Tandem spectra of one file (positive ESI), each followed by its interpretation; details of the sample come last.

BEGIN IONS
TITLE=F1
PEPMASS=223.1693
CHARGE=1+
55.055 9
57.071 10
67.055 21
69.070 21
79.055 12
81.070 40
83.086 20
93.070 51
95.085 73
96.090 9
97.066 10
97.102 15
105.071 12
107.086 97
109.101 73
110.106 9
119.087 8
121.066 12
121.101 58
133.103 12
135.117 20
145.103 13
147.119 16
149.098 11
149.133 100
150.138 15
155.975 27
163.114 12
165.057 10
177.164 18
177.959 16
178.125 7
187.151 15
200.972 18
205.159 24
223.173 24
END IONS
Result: Composition C14H23O2+; not identified further. Estimated probability 1.00. Retention 244 s.
Assigned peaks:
- 55.055 = C4H7+ (loss of C10H16O2)
- 57.071 = C4H9+ (loss of C10H14O2)
- 67.055 = C5H7+ (loss of C9H16O2)
- 69.070 = C5H9+ (loss of C9H14O2)
- 79.055 = C6H7+ (loss of C8H16O2)
- 81.070 = C6H9+ (loss of C8H14O2)
- 83.086 = C6H11+ (loss of C8H12O2)
- 93.070 = C7H9+ (loss of C7H14O2)
- 95.085 = C7H11+ (loss of C7H12O2)
- 97.066 = C6H9O+ (loss of C8H14O)
- 97.102 = C7H13+ (loss of C7H10O2)
- 105.071 = C8H9+ (loss of C6H14O2)
- 107.086 = C8H11+ (loss of C6H12O2)
- 109.101 = C8H13+ (loss of C6H10O2)
- 119.087 = C9H11+ (loss of C5H12O2)
- 121.101 = C9H13+ (loss of C5H10O2)
- 135.117 = C10H15+ (loss of C4H8O2)
- 149.133 = C11H17+ (loss of C3H6O2)
- 177.164 = C13H21+ (loss of CH2O2)
- 205.159 = C14H21O+ (loss of H2O)

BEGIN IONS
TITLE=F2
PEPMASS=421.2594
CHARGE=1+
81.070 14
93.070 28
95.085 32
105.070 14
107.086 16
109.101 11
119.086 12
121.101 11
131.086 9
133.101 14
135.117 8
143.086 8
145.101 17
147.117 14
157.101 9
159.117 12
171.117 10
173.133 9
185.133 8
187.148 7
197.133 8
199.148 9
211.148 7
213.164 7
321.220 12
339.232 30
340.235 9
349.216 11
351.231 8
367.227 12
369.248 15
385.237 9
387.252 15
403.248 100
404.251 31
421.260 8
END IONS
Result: Composition C24H37O6+; not identified further. Likely class: Steroids and steroid derivatives. Estimated probability 0.98. Retention 247 s.
Assigned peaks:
- 81.070 = C6H9+
- 93.070 = C7H9+
- 95.085 = C7H11+
- 105.070 = C8H9+
- 107.086 = C8H11+
- 109.101 = C8H13+
- 119.086 = C9H11+
- 121.101 = C9H13+
- 131.086 = C10H11+
- 133.101 = C10H13+
- 135.117 = C10H15+
- 143.086 = C11H11+
- 145.101 = C11H13+
- 147.117 = C11H15+
- 157.101 = C12H13+
- 159.117 = C12H15+
- 171.117 = C13H15+
- 173.133 = C13H17+
- 185.133 = C14H17+
- 187.148 = C14H19+
- 197.133 = C15H17+
- 199.148 = C15H19+
- 211.148 = C16H19+
- 213.164 = C16H21+
- 321.220 = C23H29O+ (loss of CH8O5)
- 339.232 = C23H31O2+ (loss of CH6O4)
- 349.216 = C24H29O2+ (loss of H8O4)
- 367.227 = C24H31O3+ (loss of 3 H2O)
- 385.237 = C24H33O4+ (loss of 2 H2O)
- 403.248 = C24H35O5+ (loss of H2O)
- 421.260 = precursor

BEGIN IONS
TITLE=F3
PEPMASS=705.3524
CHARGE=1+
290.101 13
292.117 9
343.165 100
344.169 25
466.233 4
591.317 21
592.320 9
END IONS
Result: Unknown. Retention 252 s.

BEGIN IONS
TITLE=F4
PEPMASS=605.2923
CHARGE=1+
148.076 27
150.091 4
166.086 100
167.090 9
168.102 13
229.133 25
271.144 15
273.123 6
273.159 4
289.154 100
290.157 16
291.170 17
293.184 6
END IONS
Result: Composition C33H41N4O7+; not identified further. Likely class: Tetrapyrroles and derivatives. Estimated probability 0.92. Retention 252 s.
Assigned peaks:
- 148.076 = C9H10NO+
- 150.091 = C9H12NO+
- 166.086 = C9H12NO2+
- 168.102 = C9H14NO2+
- 229.133 = C14H17N2O+
- 271.144 = C16H19N2O2+
- 273.123 = C15H17N2O3+
- 273.159 = C16H21N2O2+
- 289.154 = C16H21N2O3+
- 291.170 = C16H23N2O3+

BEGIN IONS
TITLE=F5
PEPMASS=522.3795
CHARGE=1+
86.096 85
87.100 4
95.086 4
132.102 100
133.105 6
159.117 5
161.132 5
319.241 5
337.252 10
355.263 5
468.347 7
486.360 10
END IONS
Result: Likely formula C30H51NO6 ([M+H]+, ion C30H52NO6+). Likely class: Steroids and steroid derivatives. Estimated probability 0.96. Retention 263 s.
Assigned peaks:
- 86.096 = C5H12N+
- 95.086 = C7H11+
- 132.102 = C6H14NO2+
- 159.117 = C12H15+
- 161.132 = C12H17+
- 468.347 = C30H46NO3+ (loss of 3 H2O)
- 486.360 = C30H48NO4+ (loss of 2 H2O)
Structure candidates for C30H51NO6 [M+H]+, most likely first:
- CC(C)CC(NC(=O)CCC(C)C1CCC2C3C(O)C(O)C4CC(O)CCC4(C)C3CCC12C)C(=O)O (in silico): 20%
- Ile/Leu-gMCA, CCC(C)C(NC(=O)CCC(C)C1CCC2C3C(O)C(O)C4CC(O)CCC4(C)C3CCC12C)C(=O)O (in silico): 3%
- none of these: 77%

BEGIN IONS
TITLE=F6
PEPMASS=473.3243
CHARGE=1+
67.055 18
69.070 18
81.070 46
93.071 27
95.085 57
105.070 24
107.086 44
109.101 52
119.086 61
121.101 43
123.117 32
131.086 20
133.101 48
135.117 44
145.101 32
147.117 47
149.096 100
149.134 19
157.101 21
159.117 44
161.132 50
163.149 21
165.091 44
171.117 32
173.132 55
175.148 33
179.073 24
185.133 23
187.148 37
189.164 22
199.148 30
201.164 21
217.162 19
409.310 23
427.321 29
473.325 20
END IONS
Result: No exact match. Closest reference: Enoxolone, CC1(C(=O)O)CCC2(C)CCC3(C)C(=C2C1)CC(=O)C1C2(C)CCC(O)C(C)(C)C2CCC13C ([M+H]+ 471.3469), shifted by +1.9793 (+O -CH2). Likely C29H44O5, observed as [M+H]+. The scaffold is a hypothesis. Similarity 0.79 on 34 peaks. Retention 266 s.
Assigned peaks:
- 67.055 = C5H7+
- 69.070 = C5H9+
- 81.070 = C6H9+
- 93.071 = C7H9+
- 95.085 = C7H11+
- 105.070 = C8H9+
- 107.086 = C8H11+
- 109.101 = C8H13+
- 119.086 = C9H11+
- 121.101 = C9H13+
- 123.117 = C9H15+
- 131.086 = C10H11+
- 133.101 = C10H13+
- 135.117 = C10H15+
- 145.101 = C11H13+
- 147.117 = C11H15+
- 149.096 = C10H13O+
- 157.101 = C12H13+
- 159.117 = C12H15+
- 161.132 = C12H17+
- 163.149 = C12H19+
- 171.117 = C13H15+
- 173.132 = C13H17+
- 175.148 = C13H19+
- 187.148 = C14H19+
- 189.164 = C14H21+
- 199.148 = C15H19+
- 409.310 = C28H41O2+ (loss of CH2O2 + H2O)
- 427.321 = C28H43O3+ (loss of CH2O2)
- 473.325 = precursor

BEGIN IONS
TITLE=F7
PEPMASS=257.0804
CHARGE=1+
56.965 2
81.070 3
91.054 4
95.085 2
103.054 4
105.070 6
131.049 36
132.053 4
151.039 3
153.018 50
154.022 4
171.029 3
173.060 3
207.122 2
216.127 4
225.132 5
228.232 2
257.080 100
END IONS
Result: Level 3: C15H12O4 | [M+H]+ | Pinocembrin or isomer | O=C1CC(c2ccccc2)Oc2cc(O)cc(O)c21. Belongs to Phenylpropanoids and polyketides > Flavonoids. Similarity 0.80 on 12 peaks. Retention 271 s.
Assigned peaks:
- 103.054 = C8H7+ (loss of C7H6O4)
- 131.049 = C9H7O+ (loss of C6H6O3)
- 151.039 = C8H7O3+ (loss of C7H6O)
- 153.018 = C7H5O4+ (loss of C8H8)
- 173.060 = C11H9O2+ (loss of C4H4O2)
- 257.080 = precursor

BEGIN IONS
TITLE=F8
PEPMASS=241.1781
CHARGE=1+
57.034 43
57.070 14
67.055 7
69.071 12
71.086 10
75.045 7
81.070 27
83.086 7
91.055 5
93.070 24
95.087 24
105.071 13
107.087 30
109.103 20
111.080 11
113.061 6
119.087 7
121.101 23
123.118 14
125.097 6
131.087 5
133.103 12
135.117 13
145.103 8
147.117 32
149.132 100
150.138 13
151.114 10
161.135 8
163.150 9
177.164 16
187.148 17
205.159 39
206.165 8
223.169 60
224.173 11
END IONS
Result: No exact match. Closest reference: FA 18:1;O2 ([M+H-H2O]+ 297.2424), shifted by -56.0626 (-C4H8). That gives C14H25O3+. The scaffold is a hypothesis. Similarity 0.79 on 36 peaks. Retention 271 s.
Assigned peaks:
- 57.034 = C3H5O+ (loss of C11H20O2)
- 57.070 = C4H9+ (loss of C10H16O3)
- 67.055 = C5H7+ (loss of C9H18O3)
- 69.071 = C5H9+ (loss of C9H16O3)
- 71.086 = C5H11+ (loss of C9H14O3)
- 81.070 = C6H9+ (loss of C8H16O3)
- 83.086 = C6H11+ (loss of C8H14O3)
- 91.055 = C7H7+ (loss of C7H18O3)
- 93.070 = C7H9+ (loss of C7H16O3)
- 95.087 = C7H11+ (loss of C7H14O3)
- 105.071 = C8H9+ (loss of C6H16O3)
- 107.087 = C8H11+ (loss of C6H14O3)
- 109.103 = C8H13+ (loss of C6H12O3)
- 111.080 = C7H11O+ (loss of C7H14O2)
- 119.087 = C9H11+ (loss of C5H14O3)
- 121.101 = C9H13+ (loss of C5H12O3)
- 125.097 = C8H13O+ (loss of C6H12O2)
- 131.087 = C10H11+ (loss of C4H14O3)
- 135.117 = C10H15+ (loss of C4H10O3)
- 147.117 = C11H15+ (loss of C3H10O3)
- 149.132 = C11H17+ (loss of C3H8O3)
- 187.148 = C14H19+ (loss of 3 H2O)
- 205.159 = C14H21O+ (loss of 2 H2O)
- 223.169 = C14H23O2+ (loss of H2O)

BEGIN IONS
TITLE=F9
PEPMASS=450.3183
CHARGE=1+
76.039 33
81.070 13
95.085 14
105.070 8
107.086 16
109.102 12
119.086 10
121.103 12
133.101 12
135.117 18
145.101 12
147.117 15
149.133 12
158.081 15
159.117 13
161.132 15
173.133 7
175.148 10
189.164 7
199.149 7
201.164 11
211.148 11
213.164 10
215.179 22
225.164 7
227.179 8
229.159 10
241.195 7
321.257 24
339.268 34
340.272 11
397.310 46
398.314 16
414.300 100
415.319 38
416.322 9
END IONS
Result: [M+H]+ of glycodeoxycholic acid (C26H43NO5); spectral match. CC(CCC(=O)NCC(=O)O)C1CCC2C3CCC4CC(O)CCC4(C)C3CC(O)C12C The isomer Glycoursodeoxycholic acid (CC(CCC(=O)NCC(=O)O)C1CCC2C3C(O)CC4CC(O)CCC4(C)C3CCC12C) fits about as well. (Steroids and steroid derivatives). Retention 272 s.
Assigned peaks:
- 76.039 = C2H6NO2+
- 81.070 = C6H9+
- 95.085 = C7H11+
- 105.070 = C8H9+
- 107.086 = C8H11+
- 109.102 = C8H13+
- 119.086 = C9H11+
- 133.101 = C10H13+
- 135.117 = C10H15+
- 145.101 = C11H13+
- 147.117 = C11H15+
- 149.133 = C11H17+
- 158.081 = C7H12NO3+
- 159.117 = C12H15+
- 161.132 = C12H17+
- 173.133 = C13H17+
- 175.148 = C13H19+
- 189.164 = C14H21+
- 199.149 = C15H19+
- 201.164 = C15H21+
- 211.148 = C16H19+
- 213.164 = C16H21+
- 215.179 = C16H23+
- 225.164 = C17H21+
- 227.179 = C17H23+
- 229.159 = C16H21O+
- 321.257 = C24H33+ (loss of C2H11NO5)
- 339.268 = C24H35O+ (loss of C2H9NO4)
- 414.300 = C26H40NO3+ (loss of 2 H2O)

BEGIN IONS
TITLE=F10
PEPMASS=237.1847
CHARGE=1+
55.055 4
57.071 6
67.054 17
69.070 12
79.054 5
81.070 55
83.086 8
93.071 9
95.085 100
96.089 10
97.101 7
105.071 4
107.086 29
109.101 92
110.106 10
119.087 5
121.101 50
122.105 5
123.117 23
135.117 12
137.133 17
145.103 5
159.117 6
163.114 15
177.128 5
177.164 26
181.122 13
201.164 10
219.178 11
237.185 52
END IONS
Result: Composition C15H25O2+; not identified further. Estimated probability 1.00. Retention 276 s.
Assigned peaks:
- 55.055 = C4H7+ (loss of C11H18O2)
- 57.071 = C4H9+ (loss of C11H16O2)
- 67.054 = C5H7+ (loss of C10H18O2)
- 69.070 = C5H9+ (loss of C10H16O2)
- 79.054 = C6H7+ (loss of C9H18O2)
- 81.070 = C6H9+ (loss of C9H16O2)
- 83.086 = C6H11+ (loss of C9H14O2)
- 93.071 = C7H9+ (loss of C8H16O2)
- 95.085 = C7H11+ (loss of C8H14O2)
- 97.101 = C7H13+ (loss of C8H12O2)
- 105.071 = C8H9+ (loss of C7H16O2)
- 107.086 = C8H11+ (loss of C7H14O2)
- 109.101 = C8H13+ (loss of C7H12O2)
- 119.087 = C9H11+ (loss of C6H14O2)
- 121.101 = C9H13+ (loss of C6H12O2)
- 123.117 = C9H15+ (loss of C6H10O2)
- 135.117 = C10H15+ (loss of C5H10O2)
- 137.133 = C10H17+ (loss of C5H8O2)
- 159.117 = C12H15+ (loss of C3H10O2)
- 177.128 = C12H17O+ (loss of C3H8O)
- 177.164 = C13H21+ (loss of C2H4O2)
- 181.122 = C11H17O2+ (loss of C4H8)
- 201.164 = C15H21+ (loss of 2 H2O)
- 237.185 = precursor

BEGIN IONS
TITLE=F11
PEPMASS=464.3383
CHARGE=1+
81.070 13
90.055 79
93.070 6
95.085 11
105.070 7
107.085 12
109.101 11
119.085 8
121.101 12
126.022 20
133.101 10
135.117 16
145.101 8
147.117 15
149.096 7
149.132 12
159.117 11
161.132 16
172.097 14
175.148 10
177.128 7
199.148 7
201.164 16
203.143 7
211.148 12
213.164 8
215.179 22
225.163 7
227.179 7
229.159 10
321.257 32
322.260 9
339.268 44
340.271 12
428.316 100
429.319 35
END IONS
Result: Ala-DCA, C27H45NO5, [M+H]+, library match (level 2). SMILES CC(NC(=O)CCC(C)C1CCC2C3CCC4CC(O)CCC4(C)C3CC(O)C12C)C(=O)O The isomer Ala-HDCA (CC(NC(=O)CCC(C)C1CCC2C3CC(O)C4CC(O)CCC4(C)C3CCC12C)C(=O)O) fits about as well. Retention 280 s.
Assigned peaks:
- 81.070 = C6H9+
- 90.055 = C3H8NO2+
- 93.070 = C7H9+
- 95.085 = C7H11+
- 105.070 = C8H9+
- 107.085 = C8H11+
- 109.101 = C8H13+
- 119.085 = C9H11+
- 121.101 = C9H13+
- 133.101 = C10H13+
- 135.117 = C10H15+
- 145.101 = C11H13+
- 147.117 = C11H15+
- 149.132 = C11H17+
- 159.117 = C12H15+
- 161.132 = C12H17+
- 172.097 = C8H14NO3+
- 175.148 = C13H19+
- 177.128 = C12H17O+
- 199.148 = C15H19+
- 201.164 = C15H21+
- 203.143 = C14H19O+
- 211.148 = C16H19+
- 213.164 = C16H21+
- 215.179 = C16H23+
- 225.163 = C17H21+
- 227.179 = C17H23+
- 229.159 = C16H21O+
- 321.257 = C24H33+ (loss of C3H13NO5)
- 339.268 = C24H35O+ (loss of C3H11NO4)
- 428.316 = C27H42NO3+ (loss of 2 H2O)

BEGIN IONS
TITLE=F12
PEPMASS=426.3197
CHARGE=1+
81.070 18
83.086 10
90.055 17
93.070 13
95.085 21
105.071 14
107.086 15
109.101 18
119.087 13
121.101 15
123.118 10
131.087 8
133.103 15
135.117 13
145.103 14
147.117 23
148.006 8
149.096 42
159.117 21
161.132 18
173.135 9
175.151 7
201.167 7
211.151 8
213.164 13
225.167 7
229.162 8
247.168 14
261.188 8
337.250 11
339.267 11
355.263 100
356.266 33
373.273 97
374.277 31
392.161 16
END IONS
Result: Composition C24H44NO5+; not identified further. Estimated probability 1.00. Retention 282 s.
Assigned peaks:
- 81.070 = C6H9+
- 83.086 = C6H11+
- 93.070 = C7H9+
- 95.085 = C7H11+
- 105.071 = C8H9+
- 107.086 = C8H11+
- 109.101 = C8H13+
- 119.087 = C9H11+
- 121.101 = C9H13+
- 123.118 = C9H15+
- 135.117 = C10H15+
- 147.117 = C11H15+
- 149.096 = C10H13O+
- 159.117 = C12H15+
- 161.132 = C12H17+
- 213.164 = C16H21+
- 355.263 = C24H35O2+ (loss of H9NO3)
- 373.273 = C24H37O3+ (loss of 2 H2O + NH3)

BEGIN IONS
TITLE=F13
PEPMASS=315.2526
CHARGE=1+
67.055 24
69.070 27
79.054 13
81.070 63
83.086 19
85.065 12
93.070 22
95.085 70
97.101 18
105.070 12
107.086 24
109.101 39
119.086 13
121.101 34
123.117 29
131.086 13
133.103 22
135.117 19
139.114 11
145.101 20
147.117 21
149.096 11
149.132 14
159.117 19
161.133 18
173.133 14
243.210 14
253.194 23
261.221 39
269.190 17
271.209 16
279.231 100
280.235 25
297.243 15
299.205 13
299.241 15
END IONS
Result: Likely formula C18H34O4 ([M+H]+, ion C18H35O4+). Estimated probability 0.79. Retention 285 s.
Assigned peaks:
- 67.055 = C5H7+
- 69.070 = C5H9+
- 79.054 = C6H7+
- 81.070 = C6H9+
- 83.086 = C6H11+
- 85.065 = C5H9O+
- 93.070 = C7H9+
- 95.085 = C7H11+
- 97.101 = C7H13+
- 105.070 = C8H9+
- 107.086 = C8H11+
- 109.101 = C8H13+
- 119.086 = C9H11+ (loss of C9H24O4)
- 121.101 = C9H13+ (loss of C9H22O4)
- 123.117 = C9H15+ (loss of C9H20O4)
- 131.086 = C10H11+ (loss of C8H24O4)
- 135.117 = C10H15+ (loss of C8H20O4)
- 145.101 = C11H13+ (loss of C7H22O4)
- 147.117 = C11H15+ (loss of C7H20O4)
- 149.096 = C10H13O+ (loss of C8H22O3)
- 149.132 = C11H17+ (loss of C7H18O4)
- 159.117 = C12H15+ (loss of C6H20O4)
- 161.133 = C12H17+ (loss of C6H18O4)
- 173.133 = C13H17+ (loss of C5H18O4)
- 243.210 = C18H27+ (loss of H8O4)
- 261.221 = C18H29O+ (loss of 3 H2O)
- 279.231 = C18H31O2+ (loss of 2 H2O)
- 297.243 = C18H33O3+ (loss of H2O)
Structure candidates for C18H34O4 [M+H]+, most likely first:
- 18-hydroxy-(9,10)-epoxy-octadecanoate, O=C(O)CCCCCCCC1OC1CCCCCCCCO: 10%
- none of these: 90%

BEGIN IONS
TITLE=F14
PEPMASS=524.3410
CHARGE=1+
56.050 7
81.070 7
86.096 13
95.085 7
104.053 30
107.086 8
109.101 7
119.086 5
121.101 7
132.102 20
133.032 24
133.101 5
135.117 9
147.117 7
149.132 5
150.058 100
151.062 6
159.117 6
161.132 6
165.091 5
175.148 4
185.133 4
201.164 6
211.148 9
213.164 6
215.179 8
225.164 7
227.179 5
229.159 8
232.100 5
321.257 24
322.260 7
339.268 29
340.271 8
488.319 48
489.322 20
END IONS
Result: Likely formula C29H49NO5S ([M+H]+, ion C29H50NO5S+). Likely class: Steroids and steroid derivatives. Estimated probability 0.97. Retention 298 s.
Assigned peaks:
- 56.050 = C3H6N+
- 81.070 = C6H9+
- 86.096 = C5H12N+
- 95.085 = C7H11+
- 104.053 = C4H10NS+
- 107.086 = C8H11+
- 109.101 = C8H13+
- 119.086 = C9H11+
- 121.101 = C9H13+
- 132.102 = C6H14NO2+
- 133.032 = C5H9O2S+
- 133.101 = C10H13+
- 135.117 = C10H15+
- 147.117 = C11H15+
- 149.132 = C11H17+
- 150.058 = C5H12NO2S+
- 159.117 = C12H15+
- 161.132 = C12H17+
- 165.091 = C10H13O2+
- 175.148 = C13H19+
- 185.133 = C14H17+
- 201.164 = C15H21+
- 211.148 = C16H19+
- 213.164 = C16H21+
- 215.179 = C16H23+
- 225.164 = C17H21+
- 227.179 = C17H23+
- 229.159 = C16H21O+
- 232.100 = C10H18NO3S+
- 339.268 = C24H35O+ (loss of C5H15NO4S)
- 488.319 = C29H46NO3S+ (loss of 2 H2O)
Structure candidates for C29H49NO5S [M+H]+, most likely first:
- Met-DCA, CSCCC(NC(=O)CCC(C)C1CCC2C3CCC4CC(O)CCC4(C)C3CC(O)C12C)C(=O)O: 22%
- none of these: 78%

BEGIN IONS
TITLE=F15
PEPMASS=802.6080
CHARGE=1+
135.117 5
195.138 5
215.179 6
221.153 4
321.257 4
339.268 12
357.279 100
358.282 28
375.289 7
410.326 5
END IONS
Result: Unknown. Retention 301 s.

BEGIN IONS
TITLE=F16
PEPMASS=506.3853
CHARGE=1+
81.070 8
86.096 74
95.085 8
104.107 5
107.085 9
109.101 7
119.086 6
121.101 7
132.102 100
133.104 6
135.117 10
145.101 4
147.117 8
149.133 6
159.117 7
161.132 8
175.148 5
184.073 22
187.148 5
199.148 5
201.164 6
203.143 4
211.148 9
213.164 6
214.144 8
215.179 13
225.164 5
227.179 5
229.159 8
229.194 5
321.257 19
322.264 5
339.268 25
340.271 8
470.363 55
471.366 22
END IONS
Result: Likely formula C30H51NO5 ([M+H]+, ion C30H52NO5+). Likely class: Steroids and steroid derivatives. Estimated probability 0.99. Retention 306 s.
Assigned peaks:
- 81.070 = C6H9+
- 86.096 = C5H12N+
- 95.085 = C7H11+
- 104.107 = C5H14NO+
- 107.085 = C8H11+
- 109.101 = C8H13+
- 119.086 = C9H11+
- 121.101 = C9H13+
- 132.102 = C6H14NO2+
- 135.117 = C10H15+
- 145.101 = C11H13+
- 147.117 = C11H15+
- 149.133 = C11H17+
- 159.117 = C12H15+
- 161.132 = C12H17+
- 175.148 = C13H19+
- 187.148 = C14H19+
- 199.148 = C15H19+
- 201.164 = C15H21+
- 203.143 = C14H19O+
- 211.148 = C16H19+
- 213.164 = C16H21+
- 214.144 = C11H20NO3+
- 215.179 = C16H23+
- 225.164 = C17H21+
- 227.179 = C17H23+
- 229.159 = C16H21O+
- 229.194 = C17H25+
- 470.363 = C30H48NO3+ (loss of 2 H2O)
Structure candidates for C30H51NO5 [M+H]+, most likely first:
- leucinodeoxycholic acid, CC(C)CC(NC(=O)CCC(C)C1CCC2C3CCC4CC(O)CCC4(C)C3CC(O)C12C)C(=O)O: 49%
- Ile-DCA, CCC(C)C(NC(=O)CCC(C)C1CCC2C3CCC4CC(O)CCC4(C)C3CC(O)C12C)C(=O)O: 11%
- Leucine conjugated chenodeoxycholic acid, CC(C)CC(NC(=O)CCC(C)C1CCC2C3C(O)CC4CC(O)CCC4(C)C3CCC12C)C(=O)O: 3%
- none of these: 37%

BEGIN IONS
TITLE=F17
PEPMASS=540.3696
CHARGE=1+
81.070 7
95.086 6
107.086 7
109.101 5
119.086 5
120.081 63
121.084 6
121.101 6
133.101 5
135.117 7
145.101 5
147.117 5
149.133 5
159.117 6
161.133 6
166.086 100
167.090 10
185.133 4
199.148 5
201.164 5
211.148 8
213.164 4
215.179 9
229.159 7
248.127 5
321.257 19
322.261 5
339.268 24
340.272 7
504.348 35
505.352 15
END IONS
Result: [M+H]+, C33H49NO5, C(c1ccccc1)C(NC(=O)CCC(C)C1CCC2C3CCC4CC(O)CCC4(C)C3CC(O)C12C)C(=O)O, Phe-DCA [level 2] Could also be Phe-HDCA (CC(CCC(=O)NC(Cc1ccccc1)C(=O)O)C1CCC2C3CC(O)C4CC(O)CCC4(C)C3CCC12C). Retention 309 s.
Assigned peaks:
- 81.070 = C6H9+
- 95.086 = C7H11+
- 107.086 = C8H11+
- 109.101 = C8H13+
- 119.086 = C9H11+
- 120.081 = C8H10N+
- 121.101 = C9H13+
- 133.101 = C10H13+
- 135.117 = C10H15+
- 145.101 = C11H13+
- 147.117 = C11H15+
- 149.133 = C11H17+
- 159.117 = C12H15+
- 161.133 = C12H17+
- 166.086 = C9H12NO2+
- 185.133 = C14H17+
- 199.148 = C15H19+
- 201.164 = C15H21+
- 211.148 = C16H19+
- 213.164 = C16H21+
- 215.179 = C16H23+
- 229.159 = C16H21O+
- 248.127 = C14H18NO3+
- 321.257 = C24H33+
- 339.268 = C24H35O+
- 504.348 = C33H46NO3+ (loss of 2 H2O)

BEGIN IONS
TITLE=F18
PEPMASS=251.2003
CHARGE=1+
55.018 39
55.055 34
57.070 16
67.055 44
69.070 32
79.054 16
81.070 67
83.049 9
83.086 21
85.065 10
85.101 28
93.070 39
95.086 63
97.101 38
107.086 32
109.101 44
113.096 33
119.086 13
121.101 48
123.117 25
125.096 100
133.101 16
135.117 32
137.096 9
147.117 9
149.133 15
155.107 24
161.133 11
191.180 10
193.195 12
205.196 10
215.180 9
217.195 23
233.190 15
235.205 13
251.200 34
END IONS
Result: Composition C16H27O2+; not identified further. Estimated probability 1.00. Retention 312 s.
Assigned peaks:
- 55.018 = C3H3O+ (loss of C13H24O)
- 55.055 = C4H7+ (loss of C12H20O2)
- 57.070 = C4H9+ (loss of C12H18O2)
- 67.055 = C5H7+ (loss of C11H20O2)
- 69.070 = C5H9+ (loss of C11H18O2)
- 79.054 = C6H7+ (loss of C10H20O2)
- 81.070 = C6H9+ (loss of C10H18O2)
- 83.049 = C5H7O+ (loss of C11H20O)
- 83.086 = C6H11+ (loss of C10H16O2)
- 85.065 = C5H9O+ (loss of C11H18O)
- 85.101 = C6H13+ (loss of C10H14O2)
- 93.070 = C7H9+ (loss of C9H18O2)
- 95.086 = C7H11+ (loss of C9H16O2)
- 97.101 = C7H13+ (loss of C9H14O2)
- 107.086 = C8H11+ (loss of C8H16O2)
- 109.101 = C8H13+ (loss of C8H14O2)
- 113.096 = C7H13O+ (loss of C9H14O)
- 119.086 = C9H11+ (loss of C7H16O2)
- 121.101 = C9H13+ (loss of C7H14O2)
- 123.117 = C9H15+ (loss of C7H12O2)
- 125.096 = C8H13O+ (loss of C8H14O)
- 133.101 = C10H13+ (loss of C6H14O2)
- 135.117 = C10H15+ (loss of C6H12O2)
- 137.096 = C9H13O+ (loss of C7H14O)
- 147.117 = C11H15+ (loss of C5H12O2)
- 149.133 = C11H17+ (loss of C5H10O2)
- 155.107 = C9H15O2+ (loss of C7H12)
- 161.133 = C12H17+ (loss of C4H10O2)
- 191.180 = C14H23+ (loss of C2H4O2)
- 193.195 = C14H25+ (loss of C2H2O2)
- 205.196 = C15H25+ (loss of CH2O2)
- 215.180 = C16H23+ (loss of 2 H2O)
- 233.190 = C16H25O+ (loss of H2O)
- 251.200 = precursor

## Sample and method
Organism: Mus musculus
Instrument: Q-Exactive
Preparation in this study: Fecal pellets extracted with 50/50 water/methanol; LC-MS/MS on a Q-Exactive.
Run details: medium: high-fat diet; time: collection 15; cage: 3; dose: 8 weeks; latitude and longitude as deposited: 32.84 N, 117.26 W; material: feces; genotype: LDLR knockout; treatment: room air control; extract: 50/50 water/methanol; setting: On counter
Dataset: Mouse Fecal Metabolites
